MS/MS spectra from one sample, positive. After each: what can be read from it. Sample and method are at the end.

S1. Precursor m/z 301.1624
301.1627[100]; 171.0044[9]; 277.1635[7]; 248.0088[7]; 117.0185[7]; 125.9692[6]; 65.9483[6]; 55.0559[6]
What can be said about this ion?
No annotation. RT = 1980 s

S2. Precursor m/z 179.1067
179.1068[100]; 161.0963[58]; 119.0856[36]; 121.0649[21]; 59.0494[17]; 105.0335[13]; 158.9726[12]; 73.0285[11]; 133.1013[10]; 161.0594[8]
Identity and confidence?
Composition C11H15O2+; not identified further. Estimated probability 1.00. RT = 2092 s.
Peak formulas, by exact mass: 59.0494 = C3H7O+; 73.0285 = C3H5O2+; 105.0335 = C7H5O+; 119.0856 = C9H11+; 121.0649 = C8H9O+; 133.1013 = C10H13+; 161.0963 = C11H13O+; 179.1068 = C11H15O2+ (precursor)

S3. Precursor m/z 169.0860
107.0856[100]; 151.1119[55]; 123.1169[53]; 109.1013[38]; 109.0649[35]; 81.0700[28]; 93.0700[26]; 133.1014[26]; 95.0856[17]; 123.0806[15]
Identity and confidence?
Ion C9H13O3+, likely [M+H]+ of C9H12O3; structure open. Estimated probability 0.91. RT = 2087 s.
Peak formulas, by exact mass: 81.0700 = C6H9+; 93.0700 = C7H9+; 95.0856 = C7H11+; 107.0856 = C8H11+; 109.0649 = C7H9O+; 123.0806 = C8H11O+

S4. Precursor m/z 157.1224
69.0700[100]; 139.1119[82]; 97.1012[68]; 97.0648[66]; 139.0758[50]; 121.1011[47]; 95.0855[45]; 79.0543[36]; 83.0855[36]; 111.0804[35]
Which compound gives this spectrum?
Ion C9H17O2+, likely [M+H]+ of C9H16O2; structure open. Likely class: Lactones. Estimated probability 0.99. RT = 2070 s.
Possible structures for C9H16O2 [M+H]+ (probability): Hept-trans-2-en-1-yl acetate, CCCCC=CCOC(C)=O 0.25; Allyl hexanoate, C=CCOC(=O)CCCCC 0.08; hex-2-en-1-yl propanoate, CCCC=CCOC(=O)CC 0.05; Delta-nonalactone, CCCCC1CCCC(=O)O1 0.04; none of these 0.58
Peak formulas, by exact mass: 69.0700 = C5H9+; 79.0543 = C6H7+; 83.0855 = C6H11+; 95.0855 = C7H11+; 97.0648 = C6H9O+; 97.1012 = C7H13+; 111.0804 = C7H11O+; 121.1011 = C9H13+; 139.1119 = C9H15O+

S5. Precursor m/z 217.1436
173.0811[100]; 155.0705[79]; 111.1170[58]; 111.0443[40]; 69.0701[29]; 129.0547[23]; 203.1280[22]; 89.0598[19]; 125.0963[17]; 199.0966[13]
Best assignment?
Ion C11H21O4+, likely [M+H]+ of C11H20O4; structure open. Estimated probability 0.96. RT = 2083 s.
Peak formulas, by exact mass: 69.0701 = C5H9+; 89.0598 = C4H9O2+; 111.0443 = C6H7O2+; 111.1170 = C8H15+; 125.0963 = C8H13O+; 129.0547 = C6H9O3+; 155.0705 = C8H11O3+; 173.0811 = C8H13O4+; 203.1280 = C10H19O4+

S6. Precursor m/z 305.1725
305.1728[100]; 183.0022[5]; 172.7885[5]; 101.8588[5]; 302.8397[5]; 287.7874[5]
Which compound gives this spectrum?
No confident match or formula. RT = 2067 s

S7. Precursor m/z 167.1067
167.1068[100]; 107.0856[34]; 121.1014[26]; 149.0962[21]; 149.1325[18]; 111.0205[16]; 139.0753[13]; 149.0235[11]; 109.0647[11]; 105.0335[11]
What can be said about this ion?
Composition C10H15O2+; not identified further. Possibly formed in the source. Estimated probability 1.00. RT = 2080 s.
Peak formulas, by exact mass: 105.0335 = C7H5O+; 107.0856 = C8H11+; 109.0647 = C7H9O+; 121.1014 = C9H13+; 139.0753 = C8H11O2+; 149.0962 = C10H13O+; 167.1068 = C10H15O2+ (precursor)

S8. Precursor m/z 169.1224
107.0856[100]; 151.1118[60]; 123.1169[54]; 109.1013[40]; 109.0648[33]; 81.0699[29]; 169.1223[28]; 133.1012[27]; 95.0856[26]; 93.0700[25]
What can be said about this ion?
Composition C10H17O2+; not identified further. Estimated probability 1.00. RT = 2094 s.
Peak formulas, by exact mass: 81.0699 = C6H9+; 93.0700 = C7H9+; 95.0856 = C7H11+; 107.0856 = C8H11+; 109.0648 = C7H9O+; 109.1013 = C8H13+; 123.1169 = C9H15+; 133.1012 = C10H13+; 151.1118 = C10H15O+; 169.1223 = C10H17O2+ (precursor)

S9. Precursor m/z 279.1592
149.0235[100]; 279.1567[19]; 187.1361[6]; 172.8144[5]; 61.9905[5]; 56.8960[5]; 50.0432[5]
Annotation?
Ion C16H23O4+, likely [M+H]+ of C16H22O4; structure open. Likely class: Benzene and substituted derivatives. Estimated probability 0.95. RT = 1952 s.
Possible structures for C16H22O4 [M+H]+ (probability): Dibutyl phthalate, CCCCOC(=O)c1ccccc1C(=O)OCCCC 0.14; Octyl hydrogen phthalate, CCCCCCCCOC(=O)c1ccccc1C(=O)O 0.05; Diisobutyl phthalate, CC(C)COC(=O)c1ccccc1C(=O)OCC(C)C 0.05; none of these 0.76
Peak formulas, by exact mass: 149.0235 = C8H5O3+; 279.1567 = C16H23O4+ (precursor)

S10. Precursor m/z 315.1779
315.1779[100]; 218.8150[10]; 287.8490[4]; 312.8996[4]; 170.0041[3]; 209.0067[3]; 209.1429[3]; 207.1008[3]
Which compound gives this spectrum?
Not annotated. RT = 2057 s

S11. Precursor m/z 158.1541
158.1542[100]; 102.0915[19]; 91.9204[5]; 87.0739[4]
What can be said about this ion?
Ion C9H20NO+, likely [M+H]+ of C9H19NO; structure open. Estimated probability 0.90. RT = 1980 s.
Peak formulas, by exact mass: 102.0915 = C5H12NO+; 158.1542 = C9H20NO+ (precursor)

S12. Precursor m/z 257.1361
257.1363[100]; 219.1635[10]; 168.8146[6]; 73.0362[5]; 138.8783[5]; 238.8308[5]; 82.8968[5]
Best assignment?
No annotation. RT = 2031 s

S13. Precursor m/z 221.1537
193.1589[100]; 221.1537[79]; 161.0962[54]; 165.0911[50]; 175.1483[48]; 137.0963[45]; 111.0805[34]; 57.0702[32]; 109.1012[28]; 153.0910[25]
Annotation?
Composition C14H21O2+; not identified further. Estimated probability 1.00. RT = 2098 s.
Peak formulas, by exact mass: 57.0702 = C4H9+; 109.1012 = C8H13+; 111.0805 = C7H11O+; 137.0963 = C9H13O+; 153.0910 = C9H13O2+; 161.0962 = C11H13O+; 165.0911 = C10H13O2+; 175.1483 = C13H19+; 193.1589 = C13H21O+; 221.1537 = C14H21O2+ (precursor)

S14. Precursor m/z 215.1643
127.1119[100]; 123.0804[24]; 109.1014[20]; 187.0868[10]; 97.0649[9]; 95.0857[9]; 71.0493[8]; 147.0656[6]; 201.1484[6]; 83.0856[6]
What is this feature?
Ion C12H23O3+, likely [M+H]+ of C12H22O3; structure open. Estimated probability 0.91. RT = 2083 s.
Peak formulas, by exact mass: 71.0493 = C4H7O+; 83.0856 = C6H11+; 95.0857 = C7H11+; 97.0649 = C6H9O+; 109.1014 = C8H13+; 127.1119 = C8H15O+; 201.1484 = C11H21O3+

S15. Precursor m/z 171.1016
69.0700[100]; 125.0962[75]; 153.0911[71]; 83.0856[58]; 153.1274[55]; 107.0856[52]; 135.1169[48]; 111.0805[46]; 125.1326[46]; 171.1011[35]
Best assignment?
Ion C9H15O3+, likely [M+H]+ of C9H14O3; structure open. Estimated probability 0.95. RT = 2097 s.
Possible structures for C9H14O3 [M+H]+ (probability): 4-hydroxybut-2-enyl 2-methylbut-2-enoate, CC=C(C)C(=O)OCC=CCO 0.09; [(Z)-hex-2-enyl] 2-oxopropanoate, CCCC=CCOC(=O)C(C)=O 0.04; none of these 0.87
Peak formulas, by exact mass: 69.0700 = C5H9+; 83.0856 = C6H11+; 107.0856 = C8H11+; 111.0805 = C7H11O+; 125.0962 = C8H13O+; 153.0911 = C9H13O2+; 171.1011 = C9H15O3+ (precursor)

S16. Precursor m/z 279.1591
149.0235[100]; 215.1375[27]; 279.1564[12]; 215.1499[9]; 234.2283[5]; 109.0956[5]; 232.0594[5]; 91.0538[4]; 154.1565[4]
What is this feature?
Ion C16H23O4+, likely [M+H]+ of C16H22O4; structure open. Likely class: Benzene and substituted derivatives. Estimated probability 0.95. RT = 1995 s.
Possible structures for C16H22O4 [M+H]+ (probability): Dibutyl phthalate, CCCCOC(=O)c1ccccc1C(=O)OCCCC 0.29; Octyl hydrogen phthalate, CCCCCCCCOC(=O)c1ccccc1C(=O)O 0.05; Diisobutyl phthalate, CC(C)COC(=O)c1ccccc1C(=O)OCC(C)C 0.05; none of these 0.61
Peak formulas, by exact mass: 91.0538 = C7H7+; 149.0235 = C8H5O3+; 279.1564 = C16H23O4+ (precursor)

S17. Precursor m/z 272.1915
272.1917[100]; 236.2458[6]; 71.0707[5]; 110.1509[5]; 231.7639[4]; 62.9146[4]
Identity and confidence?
Not annotated. RT = 2069 s

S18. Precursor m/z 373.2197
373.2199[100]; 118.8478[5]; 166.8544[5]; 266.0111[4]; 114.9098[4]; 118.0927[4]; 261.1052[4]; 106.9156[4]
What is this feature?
No annotation. RT = 1955 s

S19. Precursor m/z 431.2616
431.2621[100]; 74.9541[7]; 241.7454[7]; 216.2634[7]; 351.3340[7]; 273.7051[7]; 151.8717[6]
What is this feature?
Unassigned. RT = 2060 s

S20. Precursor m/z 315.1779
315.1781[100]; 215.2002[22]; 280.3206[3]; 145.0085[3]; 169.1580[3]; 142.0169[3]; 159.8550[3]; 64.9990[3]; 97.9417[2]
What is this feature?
No annotation. RT = 2013 s

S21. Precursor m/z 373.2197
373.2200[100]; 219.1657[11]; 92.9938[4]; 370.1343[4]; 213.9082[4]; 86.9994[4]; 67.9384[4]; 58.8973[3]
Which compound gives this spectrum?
Not annotated. RT = 1996 s

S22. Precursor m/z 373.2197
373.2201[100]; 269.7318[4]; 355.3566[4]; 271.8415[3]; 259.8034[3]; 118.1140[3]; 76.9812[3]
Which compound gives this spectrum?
No confident match or formula. RT = 1976 s

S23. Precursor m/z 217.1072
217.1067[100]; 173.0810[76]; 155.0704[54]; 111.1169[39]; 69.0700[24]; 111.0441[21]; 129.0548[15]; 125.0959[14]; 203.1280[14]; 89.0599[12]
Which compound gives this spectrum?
Best ion formula, uncertain: C10H17O5+. Estimated probability 0.82. RT = 2082 s.
Peak formulas, by exact mass: 69.0700 = C5H9+; 89.0599 = C4H9O2+; 111.0441 = C6H7O2+; 111.1169 = C8H15+; 125.0959 = C8H13O+; 129.0548 = C6H9O3+; 155.0704 = C8H11O3+; 173.0810 = C8H13O4+; 217.1067 = C10H17O5+ (precursor)

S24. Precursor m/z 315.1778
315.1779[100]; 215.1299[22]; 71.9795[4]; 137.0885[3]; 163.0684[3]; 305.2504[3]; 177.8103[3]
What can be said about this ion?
Not annotated. RT = 1951 s

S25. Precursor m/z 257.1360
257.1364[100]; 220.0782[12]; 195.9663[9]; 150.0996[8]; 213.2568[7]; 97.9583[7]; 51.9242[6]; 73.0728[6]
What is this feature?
No annotation. RT = 1967 s

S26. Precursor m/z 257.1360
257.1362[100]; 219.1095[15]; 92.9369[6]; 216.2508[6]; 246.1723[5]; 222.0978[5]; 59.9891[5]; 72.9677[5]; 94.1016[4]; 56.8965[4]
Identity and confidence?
Unknown. RT = 2053 s

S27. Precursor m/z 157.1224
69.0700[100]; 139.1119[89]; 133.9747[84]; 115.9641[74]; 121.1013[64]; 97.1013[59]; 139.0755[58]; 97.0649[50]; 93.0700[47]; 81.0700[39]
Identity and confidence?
Ion C9H17O2+, likely [M+H]+ of C9H16O2; structure open. Likely class: Lactones. Estimated probability 0.93. RT = 2091 s.
Possible structures for C9H16O2 [M+H]+ (probability): Delta-nonalactone, CCCCC1CCCC(=O)O1 0.10; Allyl hexanoate, C=CCOC(=O)CCCCC 0.08; Hept-trans-2-en-1-yl acetate, CCCCC=CCOC(C)=O 0.06; 8-ethyloxocan-2-one, CCC1CCCCCC(=O)O1 0.06; -Nonanolactone, CCCCCC1CCC(=O)O1 0.05; none of these 0.65
Peak formulas, by exact mass: 69.0700 = C5H9+; 81.0700 = C6H9+; 93.0700 = C7H9+; 97.0649 = C6H9O+; 97.1013 = C7H13+; 121.1013 = C9H13+; 139.1119 = C9H15O+

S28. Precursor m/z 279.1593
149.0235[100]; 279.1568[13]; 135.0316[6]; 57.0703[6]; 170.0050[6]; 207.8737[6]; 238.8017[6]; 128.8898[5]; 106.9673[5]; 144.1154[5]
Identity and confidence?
Ion C16H23O4+, likely [M+H]+ of C16H22O4; structure open. Likely class: Benzene and substituted derivatives. Estimated probability 0.95. RT = 1974 s.
Possible structures for C16H22O4 [M+H]+ (probability): Dibutyl phthalate, CCCCOC(=O)c1ccccc1C(=O)OCCCC 0.30; Diisobutyl phthalate, CC(C)COC(=O)c1ccccc1C(=O)OCC(C)C 0.11; Octyl hydrogen phthalate, CCCCCCCCOC(=O)c1ccccc1C(=O)O 0.09; 2-Methyl butyl propyl phthalate, CCCOC(=O)c1ccccc1C(=O)OCC(C)CC 0.04; none of these 0.46
Peak formulas, by exact mass: 57.0703 = C4H9+; 149.0235 = C8H5O3+; 279.1568 = C16H23O4+ (precursor)

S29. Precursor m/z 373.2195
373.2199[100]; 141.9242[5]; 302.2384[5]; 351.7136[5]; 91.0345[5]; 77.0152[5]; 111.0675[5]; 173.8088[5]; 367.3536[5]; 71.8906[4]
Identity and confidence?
Not annotated. RT = 1933 s

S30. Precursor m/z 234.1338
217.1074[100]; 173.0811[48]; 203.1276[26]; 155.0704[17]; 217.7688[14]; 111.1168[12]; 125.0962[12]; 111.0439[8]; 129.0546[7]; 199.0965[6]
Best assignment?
Composition C10H20NO5+; not identified further. Estimated probability 1.00. RT = 2095 s.
Peak formulas, by exact mass: 111.0439 = C6H7O2+; 111.1168 = C8H15+; 125.0962 = C8H13O+; 129.0546 = C6H9O3+; 155.0704 = C8H11O3+; 173.0811 = C8H13O4+; 199.0965 = C10H15O4+; 217.1074 = C10H17O5+

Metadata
Source given for the study: environmental samples
Study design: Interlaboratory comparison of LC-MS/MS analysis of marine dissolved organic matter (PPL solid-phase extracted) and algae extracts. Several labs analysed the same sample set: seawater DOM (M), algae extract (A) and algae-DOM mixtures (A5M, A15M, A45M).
Material: algae extract 45% in marine DOM
Method: laboratory 24
Extract: PPL solid-phase extraction
Study: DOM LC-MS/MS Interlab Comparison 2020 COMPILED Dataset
